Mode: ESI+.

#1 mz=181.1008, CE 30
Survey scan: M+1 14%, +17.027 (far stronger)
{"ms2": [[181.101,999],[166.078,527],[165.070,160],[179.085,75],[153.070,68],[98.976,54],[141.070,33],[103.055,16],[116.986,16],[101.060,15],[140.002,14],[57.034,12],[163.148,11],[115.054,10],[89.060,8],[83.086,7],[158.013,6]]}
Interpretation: The ion is C14H13+. Elutes at 0.9 min.
Peaks:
  m/z 181.101 precursor
  m/z 166.078 C13H10+•
  m/z 165.070 C13H9+
  m/z 153.070 C12H9+
  m/z 141.070 C11H9+

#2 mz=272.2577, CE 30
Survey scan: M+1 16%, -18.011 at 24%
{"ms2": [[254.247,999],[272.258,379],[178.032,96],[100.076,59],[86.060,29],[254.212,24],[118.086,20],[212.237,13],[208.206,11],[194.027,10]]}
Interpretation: C16H34NO2+; most likely C16H33NO2 as [M+H]+. No structure assigned. Elutes at 0.6 min.
Peaks:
  m/z 272.258 precursor
  m/z 254.247 C16H32NO+
  m/z 100.076 C5H10NO+
Ranked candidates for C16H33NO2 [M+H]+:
  CCCCCCCCCCCCN1CCOC(O)C1 (in silico): 11%
  not listed: 89%

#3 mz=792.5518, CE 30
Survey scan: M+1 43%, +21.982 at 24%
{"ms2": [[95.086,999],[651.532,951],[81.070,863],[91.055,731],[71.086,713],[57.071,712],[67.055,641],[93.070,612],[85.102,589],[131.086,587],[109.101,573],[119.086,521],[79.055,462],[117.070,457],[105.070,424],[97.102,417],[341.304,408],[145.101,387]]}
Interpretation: The ion is C45H79NO8P+. Class: Glycerophospholipids. Elutes at 1.6 min.
Peaks:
  m/z 341.304 C21H41O3+
  m/z 145.101 C11H13+
  m/z 131.086 C10H11+
  m/z 119.086 C9H11+
  m/z 117.070 C9H9+
  m/z 109.101 C8H13+
  m/z 105.070 C8H9+
  m/z 97.102 C7H13+
  m/z 95.086 C7H11+
  m/z 93.070 C7H9+
  m/z 91.055 C7H7+
  m/z 85.102 C6H13+
  m/z 81.070 C6H9+
  m/z 79.055 C6H7+
  m/z 71.086 C5H11+
  m/z 67.055 C5H7+
  m/z 57.071 C4H9+

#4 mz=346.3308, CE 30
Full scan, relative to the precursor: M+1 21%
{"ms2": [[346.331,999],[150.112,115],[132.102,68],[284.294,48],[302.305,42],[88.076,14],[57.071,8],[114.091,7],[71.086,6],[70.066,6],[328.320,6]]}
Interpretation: C20H44NO3+; most likely C20H44NO3 as [M]+. No structure assigned. Class: Organonitrogen compounds. Elutes at 6.3 min.
Peaks:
  m/z 346.331 precursor
  m/z 328.320 C20H42NO2+
  m/z 302.305 C18H40NO2+
  m/z 284.294 C18H38NO+
  m/z 150.112 C6H16NO3+
  m/z 132.102 C6H14NO2+
  m/z 114.091 C6H12NO+
  m/z 88.076 C4H10NO+
  m/z 71.086 C5H11+
  m/z 70.066 C4H8N+
  m/z 57.071 C4H9+
Ranked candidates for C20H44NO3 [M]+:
  tris(2-hydroxyethyl)-tetradecylazanium, CCCCCCCCCCCCCC[N+](CCO)(CCO)CCO: 50%
  not listed: 50%

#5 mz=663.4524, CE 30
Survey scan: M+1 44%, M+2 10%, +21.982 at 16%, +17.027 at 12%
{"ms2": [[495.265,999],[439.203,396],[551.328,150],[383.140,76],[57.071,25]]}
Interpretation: Unassigned. Elutes at 3.5 min.

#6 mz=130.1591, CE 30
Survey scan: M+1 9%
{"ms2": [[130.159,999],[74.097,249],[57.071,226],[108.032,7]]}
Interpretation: The ion is C8H20N+. Class: Organonitrogen compounds. Elutes at 4.6 min.
Peaks:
  m/z 130.159 precursor
  m/z 74.097 C4H12N+
  m/z 57.071 C4H9+

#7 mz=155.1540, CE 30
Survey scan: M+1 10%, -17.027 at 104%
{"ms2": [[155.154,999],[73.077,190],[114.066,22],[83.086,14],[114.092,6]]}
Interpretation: The ion is C9H19N2+. Elutes at 5.1 min.
Peaks:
  m/z 155.154 precursor
  m/z 83.086 C6H11+
  m/z 73.077 C3H9N2+
Ranked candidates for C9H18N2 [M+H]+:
  N'-cyclohexyl-N,N-dimethylmethanimidamide, CN(C)C=NC1CCCCC1: 14%
  N'-cyclohexylpropanimidamide, CCC(N)=NC1CCCCC1: 11%
  N-cyclohexyl-N-methylethanimidamide, CC(=N)N(C)C1CCCCC1: 3%
  not listed: 72%

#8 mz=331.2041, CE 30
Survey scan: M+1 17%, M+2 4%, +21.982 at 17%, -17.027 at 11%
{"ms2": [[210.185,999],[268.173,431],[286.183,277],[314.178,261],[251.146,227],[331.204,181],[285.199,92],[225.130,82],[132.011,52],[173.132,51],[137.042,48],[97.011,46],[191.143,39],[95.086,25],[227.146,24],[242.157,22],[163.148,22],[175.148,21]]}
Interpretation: The ion is C16H31N2O3S+. Class: Carboxylic acids and derivatives. Elutes at 0.9 min.
Peaks:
  m/z 331.204 precursor
  m/z 314.178 C16H28NO3S+
  m/z 286.183 C15H28NO2S+
  m/z 285.199 C15H29N2OS+
  m/z 268.173 C15H26NOS+
  m/z 251.146 C15H23OS+
  m/z 225.130 C13H21OS+
  m/z 210.185 C13H24NO+
  m/z 173.132 C13H17+
  m/z 137.042 C8H9S+
  m/z 132.011 C4H6NO2S+
  m/z 97.011 C5H5S+

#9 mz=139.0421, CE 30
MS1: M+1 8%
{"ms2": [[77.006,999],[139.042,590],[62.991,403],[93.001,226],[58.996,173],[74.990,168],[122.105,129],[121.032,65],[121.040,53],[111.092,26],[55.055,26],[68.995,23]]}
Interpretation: C4H11O3S+; most likely C4H10O3S as [M+H]+. No structure assigned. Elutes at 2.5 min.
Peaks:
  m/z 139.042 precursor
  m/z 121.032 C4H9O2S+
  m/z 93.001 C2H5O2S+
  m/z 77.006 C2H5OS+
  m/z 74.990 C2H3OS+
  m/z 62.991 CH3OS+
  m/z 58.996 C2H3S+
Ranked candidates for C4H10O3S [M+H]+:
  bis(2-hydroxyethyl)-oxidosulfanium, [O-][S+](CCO)CCO: 22%
  not listed: 78%

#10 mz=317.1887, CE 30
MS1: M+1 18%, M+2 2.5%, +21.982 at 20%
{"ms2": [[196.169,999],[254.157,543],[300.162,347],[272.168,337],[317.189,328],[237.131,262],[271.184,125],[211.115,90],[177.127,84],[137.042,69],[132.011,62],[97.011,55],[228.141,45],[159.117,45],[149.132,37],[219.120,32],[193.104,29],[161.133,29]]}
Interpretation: C15H29N2O3S+; most likely C15H28N2O3S as [M+H]+. No structure assigned. Class: Carboxylic acids and derivatives. Elutes at 4.9 min.
Peaks:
  m/z 317.189 precursor
  m/z 300.162 C15H26NO3S+
  m/z 272.168 C14H26NO2S+
  m/z 271.184 C14H27N2OS+
  m/z 254.157 C14H24NOS+
  m/z 237.131 C14H21OS+
  m/z 228.141 C12H22NOS+
  m/z 211.115 C12H19OS+
  m/z 196.169 C12H22NO+
  m/z 177.127 C12H17O+
  m/z 159.117 C12H15+
  m/z 137.042 C8H9S+
  m/z 132.011 C4H6NO2S+
  m/z 97.011 C5H5S+

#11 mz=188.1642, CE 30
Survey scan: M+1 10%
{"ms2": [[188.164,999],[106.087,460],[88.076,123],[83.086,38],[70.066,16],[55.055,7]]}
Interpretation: C10H22NO2+; most likely C10H21NO2 as [M+H]+. No structure assigned. Elutes at 6.5 min.
Peaks:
  m/z 188.164 precursor
  m/z 106.087 C4H12NO2+
  m/z 88.076 C4H10NO+
  m/z 83.086 C6H11+
Ranked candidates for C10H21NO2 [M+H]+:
  Cyclohexyldiethanolamine, OCCN(CCO)C1CCCCC1: 39%
  not listed: 61%

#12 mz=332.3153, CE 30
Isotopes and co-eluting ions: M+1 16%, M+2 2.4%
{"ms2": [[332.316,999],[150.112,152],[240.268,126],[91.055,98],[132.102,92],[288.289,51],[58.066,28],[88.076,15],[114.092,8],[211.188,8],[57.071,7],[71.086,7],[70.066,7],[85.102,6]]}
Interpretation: The ion is C19H42NO3+. Class: Organonitrogen compounds. Elutes at 6.5 min.
Peaks:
  m/z 332.316 precursor
  m/z 288.289 C17H38NO2+
  m/z 240.268 C16H34N+
  m/z 150.112 C6H16NO3+
  m/z 132.102 C6H14NO2+
  m/z 114.092 C6H12NO+
  m/z 91.055 C7H7+
  m/z 88.076 C4H10NO+
  m/z 71.086 C5H11+
  m/z 70.066 C4H8N+
  m/z 58.066 C3H8N+
  m/z 57.071 C4H9+

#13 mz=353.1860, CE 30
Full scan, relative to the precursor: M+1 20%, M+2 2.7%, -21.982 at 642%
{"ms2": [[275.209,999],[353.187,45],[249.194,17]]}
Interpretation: The ion is C16H30N2NaO3S+. Class: Carboxylic acids and derivatives. Another ion of the same compound would help confirm this. Elutes at 0.6 min.
Peaks:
  m/z 353.187 precursor
  m/z 275.209 C15H28N2NaO+

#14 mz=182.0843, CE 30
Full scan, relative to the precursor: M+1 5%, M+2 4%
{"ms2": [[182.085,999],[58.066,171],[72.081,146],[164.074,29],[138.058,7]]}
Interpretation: C6H16NO3S+; most likely C6H15NO3S as [M+H]+. No structure assigned. Elutes at 1.8 min.
Peaks:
  m/z 182.085 precursor
  m/z 164.074 C6H14NO2S+
  m/z 72.081 C4H10N+
  m/z 58.066 C3H8N+
Ranked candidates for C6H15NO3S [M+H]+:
  CN(C)CCS(=O)(=O)CCO (in silico): 14%
  not listed: 86%

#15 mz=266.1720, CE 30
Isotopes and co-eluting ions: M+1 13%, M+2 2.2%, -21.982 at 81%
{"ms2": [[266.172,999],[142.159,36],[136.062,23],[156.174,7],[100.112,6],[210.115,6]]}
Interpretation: The ion is C13H25NNaO3+. Another ion of the same compound would help confirm this. Elutes at 0.6 min.
Peaks:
  m/z 266.172 precursor
  m/z 156.174 C10H22N+
  m/z 142.159 C9H20N+
  m/z 100.112 C6H14N+

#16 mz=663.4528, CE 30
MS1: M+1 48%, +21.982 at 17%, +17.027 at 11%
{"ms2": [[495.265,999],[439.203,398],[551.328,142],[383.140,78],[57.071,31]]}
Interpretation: No confident match or formula. Elutes at 1.4 min.

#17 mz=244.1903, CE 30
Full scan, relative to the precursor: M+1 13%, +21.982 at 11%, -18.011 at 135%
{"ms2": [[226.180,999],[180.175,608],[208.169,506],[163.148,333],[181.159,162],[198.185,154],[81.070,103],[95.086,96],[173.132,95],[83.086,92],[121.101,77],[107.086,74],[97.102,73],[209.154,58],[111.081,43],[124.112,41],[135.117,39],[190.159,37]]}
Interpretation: C13H26NO3+; most likely C13H25NO3 as [M+H]+. No structure assigned. Class: Fatty Acyls. Elutes at 0.6 min.
Peaks:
  m/z 226.180 C13H24NO2+
  m/z 209.154 C13H21O2+
  m/z 208.169 C13H22NO+
  m/z 198.185 C12H24NO+
  m/z 181.159 C12H21O+
  m/z 180.175 C12H22N+
  m/z 173.132 C13H17+
  m/z 163.148 C12H19+
  m/z 124.112 C8H14N+
  m/z 121.101 C9H13+
  m/z 111.081 C7H11O+
  m/z 107.086 C8H11+
  m/z 97.102 C7H13+
  m/z 95.086 C7H11+
  m/z 83.086 C6H11+
  m/z 81.070 C6H9+
Ranked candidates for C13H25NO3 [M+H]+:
  13-amino-13-oxotridecanoic acid, NC(=O)CCCCCCCCCCCC(=O)O (in silico): 21%
  not listed: 79%

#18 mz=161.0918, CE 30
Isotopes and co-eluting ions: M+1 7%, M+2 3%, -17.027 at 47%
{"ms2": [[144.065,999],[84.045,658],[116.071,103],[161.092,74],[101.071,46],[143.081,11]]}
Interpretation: The ion is C6H13N2O3+. Class: Carboxylic acids and derivatives. Elutes at 2.5 min.
Peaks:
  m/z 161.092 precursor
  m/z 144.065 C6H10NO3+
  m/z 116.071 C5H10NO2+
  m/z 101.071 C4H9N2O+
  m/z 84.045 C4H6NO+

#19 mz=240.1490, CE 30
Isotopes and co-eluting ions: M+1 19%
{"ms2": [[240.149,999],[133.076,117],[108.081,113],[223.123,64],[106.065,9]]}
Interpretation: [M+H]+ of C15H17N3: Ditolylguanidine, Cc1ccccc1N=C(N)Nc1ccccc1C. Class: Benzene and substituted derivatives. Elutes at 3.7 min.
Peaks:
  m/z 240.149 precursor
  m/z 223.123 C15H15N2+
  m/z 133.076 C8H9N2+ from *C(N)=Nc1ccccc1C
  m/z 108.081 C7H10N+ from *Nc1ccccc1C
  m/z 106.065 C7H8N+ from *Nc1ccccc1C
Ranked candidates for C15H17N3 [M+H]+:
  Ditolylguanidine, Cc1ccccc1N=C(N)Nc1ccccc1C: 95%
  not listed: 5%

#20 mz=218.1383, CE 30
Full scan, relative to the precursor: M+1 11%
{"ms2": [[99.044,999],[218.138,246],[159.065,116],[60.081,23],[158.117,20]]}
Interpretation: The ion is C10H20NO4+. Elutes at 6.6 min.
Peaks:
  m/z 218.138 precursor
  m/z 159.065 C7H11O4+
  m/z 99.044 C5H7O2+
Ranked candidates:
  [(2R)-2-acetyloxy-4-methoxy-4-oxobutyl]-trimethylazanium, COC(=O)CC(C[N+](C)(C)C)OC(C)=O as [M]+: 26%
  [(3S)-3-acetyloxy-4-carboxybutyl]-trimethylazanium, CC(=O)OC(CC[N+](C)(C)C)CC(=O)[O-] as [M]+: 8%
  not listed: 66%

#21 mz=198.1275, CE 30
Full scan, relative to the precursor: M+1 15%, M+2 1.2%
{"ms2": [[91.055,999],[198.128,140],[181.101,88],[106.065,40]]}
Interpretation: The ion is C14H16N+. Class: Benzene and substituted derivatives. Elutes at 1.0 min.
Peaks:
  m/z 198.128 precursor
  m/z 181.101 C14H13+
  m/z 106.065 C7H8N+
  m/z 91.055 C7H7+

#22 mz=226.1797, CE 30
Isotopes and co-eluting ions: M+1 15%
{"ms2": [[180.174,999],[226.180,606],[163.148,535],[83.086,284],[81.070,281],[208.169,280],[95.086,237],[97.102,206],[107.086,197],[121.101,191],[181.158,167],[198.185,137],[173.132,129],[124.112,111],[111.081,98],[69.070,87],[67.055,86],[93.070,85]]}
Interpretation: The ion is C13H24NO2+. Elutes at 1.0 min.
Peaks:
  m/z 226.180 precursor
  m/z 208.169 C13H22NO+
  m/z 198.185 C12H24NO+
  m/z 181.158 C12H21O+
  m/z 180.174 C12H22N+
  m/z 173.132 C13H17+
  m/z 163.148 C12H19+
  m/z 124.112 C8H14N+
  m/z 121.101 C9H13+
  m/z 111.081 C7H11O+
  m/z 107.086 C8H11+
  m/z 97.102 C7H13+
  m/z 95.086 C7H11+
  m/z 93.070 C7H9+
  m/z 83.086 C6H11+
  m/z 81.070 C6H9+
  m/z 69.070 C5H9+
  m/z 67.055 C5H7+

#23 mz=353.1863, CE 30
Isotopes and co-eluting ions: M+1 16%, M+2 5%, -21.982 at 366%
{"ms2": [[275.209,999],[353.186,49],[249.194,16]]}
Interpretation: The ion is C16H30N2NaO3S+. Class: Carboxylic acids and derivatives. Another ion of the same compound would help confirm this. Elutes at 4.4 min.
Peaks:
  m/z 353.186 precursor
  m/z 275.209 C15H28N2NaO+

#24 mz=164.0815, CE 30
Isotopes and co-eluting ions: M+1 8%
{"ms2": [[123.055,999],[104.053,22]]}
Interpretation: The ion is C8H10N3O+. Elutes at 0.7 min.
Peaks:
  m/z 123.055 C6H7N2O+

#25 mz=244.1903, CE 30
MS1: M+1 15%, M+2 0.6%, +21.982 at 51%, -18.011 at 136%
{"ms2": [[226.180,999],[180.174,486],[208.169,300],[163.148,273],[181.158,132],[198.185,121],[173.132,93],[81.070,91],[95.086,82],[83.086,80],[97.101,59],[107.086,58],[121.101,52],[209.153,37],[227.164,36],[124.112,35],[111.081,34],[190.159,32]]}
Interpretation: C13H26NO3+; most likely C13H25NO3 as [M+H]+. No structure assigned. Elutes at 1.1 min.
Peaks:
  m/z 226.180 C13H24NO2+
  m/z 208.169 C13H22NO+
  m/z 198.185 C12H24NO+
  m/z 181.158 C12H21O+
  m/z 180.174 C12H22N+
  m/z 173.132 C13H17+
  m/z 163.148 C12H19+
  m/z 121.101 C9H13+
  m/z 107.086 C8H11+
  m/z 97.101 C7H13+
  m/z 95.086 C7H11+
  m/z 83.086 C6H11+
  m/z 81.070 C6H9+
Ranked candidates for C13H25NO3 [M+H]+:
  13-amino-13-oxotridecanoic acid, NC(=O)CCCCCCCCCCCC(=O)O (in silico): 21%
  not listed: 79%

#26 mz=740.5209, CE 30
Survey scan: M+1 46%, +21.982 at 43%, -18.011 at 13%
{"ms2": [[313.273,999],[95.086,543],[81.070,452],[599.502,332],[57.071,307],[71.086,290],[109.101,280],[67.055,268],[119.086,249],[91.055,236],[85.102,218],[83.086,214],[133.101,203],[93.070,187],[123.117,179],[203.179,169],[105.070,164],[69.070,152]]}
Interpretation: phosphatidylethanolamine; PE 36:4; C41H74NO8P; [M+H]+. Elutes at 1.1 min.
Peaks:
  m/z 599.502 C39H67O4+
  m/z 313.273 C19H37O3+
  m/z 203.179 C15H23+
  m/z 133.101 C10H13+
  m/z 123.117 C9H15+
  m/z 119.086 C9H11+
  m/z 109.101 C8H13+
  m/z 105.070 C8H9+
  m/z 95.086 C7H11+
  m/z 93.070 C7H9+
  m/z 91.055 C7H7+
  m/z 85.102 C6H13+
  m/z 83.086 C6H11+
  m/z 81.070 C6H9+
  m/z 71.086 C5H11+
  m/z 69.070 C5H9+
  m/z 67.055 C5H7+
  m/z 57.071 C4H9+

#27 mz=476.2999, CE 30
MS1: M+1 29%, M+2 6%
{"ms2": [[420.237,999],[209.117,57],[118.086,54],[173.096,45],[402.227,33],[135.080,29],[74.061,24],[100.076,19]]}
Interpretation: C27H42NO6+; most likely C27H41NO6 as [M+H]+. No structure assigned. Class: Benzene and substituted derivatives. Elutes at 2.0 min.
Peaks:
  m/z 420.237 C23H34NO6+
  m/z 209.117 C12H17O3+
  m/z 173.096 C12H13O+
  m/z 118.086 C5H12NO2+
Ranked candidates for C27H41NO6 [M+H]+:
  CC(C)(c1ccc(OCC(O)CO)cc1)c1ccc(OCC(O)CN(CCO)C(C)(C)C)cc1 (in silico): 15%
  not listed: 85%

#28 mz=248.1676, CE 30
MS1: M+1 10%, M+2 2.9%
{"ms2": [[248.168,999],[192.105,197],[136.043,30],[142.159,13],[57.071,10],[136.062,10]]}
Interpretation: Tentative composition C12H26NO2S+. Elutes at 4.4 min.
Peaks:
  m/z 248.168 precursor
  m/z 192.105 C8H18NO2S+
  m/z 142.159 C9H20N+
  m/z 136.043 C4H10NO2S+
  m/z 57.071 C4H9+

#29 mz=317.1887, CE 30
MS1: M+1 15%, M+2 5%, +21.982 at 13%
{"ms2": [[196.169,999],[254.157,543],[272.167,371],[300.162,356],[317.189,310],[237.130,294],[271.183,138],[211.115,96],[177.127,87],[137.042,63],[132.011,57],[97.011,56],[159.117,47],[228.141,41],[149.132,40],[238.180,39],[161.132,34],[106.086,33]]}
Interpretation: C15H29N2O3S+; most likely C15H28N2O3S as [M+H]+. No structure assigned. Class: Carboxylic acids and derivatives. Elutes at 2.2 min.
Peaks:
  m/z 317.189 precursor
  m/z 300.162 C15H26NO3S+
  m/z 272.167 C14H26NO2S+
  m/z 271.183 C14H27N2OS+
  m/z 254.157 C14H24NOS+
  m/z 237.130 C14H21OS+
  m/z 228.141 C12H22NOS+
  m/z 211.115 C12H19OS+
  m/z 196.169 C12H22NO+
  m/z 177.127 C12H17O+
  m/z 159.117 C12H15+
  m/z 149.132 C11H17+
  m/z 137.042 C8H9S+
  m/z 132.011 C4H6NO2S+
  m/z 97.011 C5H5S+

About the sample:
Source: Mus musculus
Instrument: Thermo Q Exactive HF-X Orbitrap
This injection: treatment: fasting 18 h; genotype: hepatic Pptc7 knockout; material: Liver; method: HILIC positive mode; extract: acetonitrile/methanol/water 4/4/2; chromatography: HILIC; Merck ZIC-HILIC (2.1x100 mm, 3.5 μm)
Project: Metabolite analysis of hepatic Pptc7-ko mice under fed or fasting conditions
